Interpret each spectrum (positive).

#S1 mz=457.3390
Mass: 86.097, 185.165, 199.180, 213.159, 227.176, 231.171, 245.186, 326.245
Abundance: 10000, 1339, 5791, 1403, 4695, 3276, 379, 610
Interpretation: C23H45N4O5+; most likely C23H44N4O5 as [M+H]+. No structure assigned. Eluted at 2.9 min.
Peak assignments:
- 326.245 = C17H32N3O3+ loss of C6H13NO2
- 231.171 = C11H23N2O3+
- 227.176 = C12H23N2O2+
- 213.159 = C11H21N2O2+
- 199.180 = C11H23N2O+
- 185.165 = C10H21N2O+
- 86.097 = C5H12N+

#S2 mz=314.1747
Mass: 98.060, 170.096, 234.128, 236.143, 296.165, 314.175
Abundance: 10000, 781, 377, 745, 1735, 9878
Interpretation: Composition C19H24NO3+; not identified further. Eluted at 2.9 min.
Peak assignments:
- 314.175 = C19H24NO3+ precursor
- 296.165 = C19H22NO2+ loss of H2O
- 236.143 = C17H18N+ loss of C2H6O3
- 170.096 = C12H12N+ loss of C7H12O3
- 98.060 = C5H8NO+

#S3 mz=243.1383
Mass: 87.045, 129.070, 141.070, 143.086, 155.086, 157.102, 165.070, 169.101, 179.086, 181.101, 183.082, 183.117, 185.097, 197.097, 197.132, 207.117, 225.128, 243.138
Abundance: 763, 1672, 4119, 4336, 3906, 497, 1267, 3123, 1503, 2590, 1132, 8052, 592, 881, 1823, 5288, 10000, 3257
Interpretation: Composition C16H19O2+; not identified further. Eluted at 3.0 min.
Peak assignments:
- 243.138 = C16H19O2+ precursor
- 225.128 = C16H17O+ loss of H2O
- 207.117 = C16H15+ loss of 2 H2O
- 197.132 = C15H17+ loss of CH2O2
- 197.097 = C14H13O+ loss of C2H6O
- 185.097 = C13H13O+ loss of C3H6O
- 183.117 = C14H15+ loss of C2H4O2
- 181.101 = C14H13+ loss of C2H6O2
- 179.086 = C14H11+ loss of C2H8O2
- 169.101 = C13H13+ loss of C3H6O2
- 165.070 = C13H9+ loss of C3H10O2
- 155.086 = C12H11+ loss of C4H8O2
- 143.086 = C11H11+ loss of C5H8O2
- 141.070 = C11H9+ loss of C5H10O2
- 129.070 = C10H9+ loss of C6H10O2
- 87.045 = C4H7O2+ loss of C12H12

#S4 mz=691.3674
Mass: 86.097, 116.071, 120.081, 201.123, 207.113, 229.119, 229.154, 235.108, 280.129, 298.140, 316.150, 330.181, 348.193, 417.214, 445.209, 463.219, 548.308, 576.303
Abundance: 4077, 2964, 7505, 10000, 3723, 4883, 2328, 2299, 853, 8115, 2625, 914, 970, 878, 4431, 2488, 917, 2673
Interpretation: C33H51N6O10+; most likely C33H50N6O10 as [M+H]+. No structure assigned. Class: Polypeptides. Eluted at 3.1 min.
Peak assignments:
- 576.303 = C28H42N5O8+ loss of C5H9NO2
- 548.308 = C27H42N5O7+ loss of C6H9NO3
- 463.219 = C22H31N4O7+
- 348.193 = C18H26N3O4+
- 330.181 = C18H24N3O3+
- 316.150 = C13H22N3O6+
- 298.140 = C13H20N3O5+
- 280.129 = C13H18N3O4+
- 235.108 = C12H15N2O3+
- 229.154 = C11H21N2O3+
- 229.119 = C10H17N2O4+
- 207.113 = C11H15N2O2+
- 201.123 = C9H17N2O3+
- 120.081 = C8H10N+
- 116.071 = C5H10NO2+
- 86.097 = C5H12N+

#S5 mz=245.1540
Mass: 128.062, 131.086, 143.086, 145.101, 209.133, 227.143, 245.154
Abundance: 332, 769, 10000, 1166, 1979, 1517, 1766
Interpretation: Composition C16H21O2+; not identified further. Eluted at 3.1 min.
Peak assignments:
- 245.154 = C16H21O2+ precursor
- 227.143 = C16H19O+ loss of H2O
- 209.133 = C16H17+ loss of 2 H2O
- 145.101 = C11H13+ loss of C5H8O2
- 143.086 = C11H11+ loss of C5H10O2
- 131.086 = C10H11+ loss of C6H10O2

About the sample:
Organism: Pseudomonas chlororaphis and Bacillus amyloliquefaciens
Acquired on: Q Exactive
Preparation in this study: Agar sections of colonies extracted; UHPLC C18 (Kinetex 50x2 mm) with water/acetonitrile formic acid gradient; Q Exactive positive mode DDA MS/MS.
Genotype: wild type
Treatment: co-culture with wild-type Bacillus
Time: 24 h
Medium: King's B agar
Strain: PCL1606
Title: PCL1606-amyloliquefaciens defin
